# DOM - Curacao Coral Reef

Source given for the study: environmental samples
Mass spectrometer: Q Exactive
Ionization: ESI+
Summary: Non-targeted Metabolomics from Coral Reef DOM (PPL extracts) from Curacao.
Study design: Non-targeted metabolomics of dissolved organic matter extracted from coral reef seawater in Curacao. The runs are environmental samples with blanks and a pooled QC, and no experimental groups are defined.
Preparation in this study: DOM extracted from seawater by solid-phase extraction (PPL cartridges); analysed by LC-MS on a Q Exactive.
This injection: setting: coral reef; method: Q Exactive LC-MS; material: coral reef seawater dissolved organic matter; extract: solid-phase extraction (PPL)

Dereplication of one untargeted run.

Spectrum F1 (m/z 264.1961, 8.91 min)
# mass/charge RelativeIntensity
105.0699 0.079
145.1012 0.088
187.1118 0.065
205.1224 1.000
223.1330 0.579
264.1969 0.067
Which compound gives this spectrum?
Composition C16H26NO2+; not identified further.

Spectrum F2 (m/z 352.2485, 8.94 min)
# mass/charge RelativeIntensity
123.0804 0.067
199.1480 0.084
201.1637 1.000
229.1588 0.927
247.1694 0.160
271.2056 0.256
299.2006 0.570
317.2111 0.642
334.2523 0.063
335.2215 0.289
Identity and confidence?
C20H34NO4+; most likely C20H30O4 as [M+NH4]+. No structure assigned.

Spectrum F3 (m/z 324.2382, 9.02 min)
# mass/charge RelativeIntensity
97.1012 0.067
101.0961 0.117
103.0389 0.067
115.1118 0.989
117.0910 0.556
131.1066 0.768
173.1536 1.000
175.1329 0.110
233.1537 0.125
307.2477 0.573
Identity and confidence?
C15H34NO6+; most likely C15H30O6 as [M+NH4]+. No structure assigned.

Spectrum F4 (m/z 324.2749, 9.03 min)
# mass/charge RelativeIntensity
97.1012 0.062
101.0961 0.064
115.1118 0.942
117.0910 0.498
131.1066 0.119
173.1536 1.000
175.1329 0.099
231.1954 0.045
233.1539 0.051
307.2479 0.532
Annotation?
C16H38NO5+; most likely C16H34O5 as [M+NH4]+. No structure assigned. Likely class: Organooxygen compounds.
Ranked candidates for C16H34O5 [M+NH4]+: CCCCOCC(C)OCC(C)OCC(C)OCC(C)O (0.45); 3-[3-[3-(3-butoxypropoxy)propoxy]propoxy]propan-1-ol, CCCCOCCCOCCCOCCCOCCCO (0.16); 2-[2-[2-(2-butoxypropoxy)propoxy]propoxy]propan-1-ol, CCCCOC(C)COC(C)COC(C)COC(C)CO (0.04); other (0.35)

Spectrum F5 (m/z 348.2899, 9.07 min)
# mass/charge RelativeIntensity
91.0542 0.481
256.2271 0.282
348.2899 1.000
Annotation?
C22H38NO2+; most likely C22H38NO2 as [M]+. No structure assigned.
Ranked candidates for C22H38NO2 [M]+: C[N+](C)(CCCCCCCCCCCCC(=O)O)Cc1ccccc1 (in silico) (0.19); other (0.81)
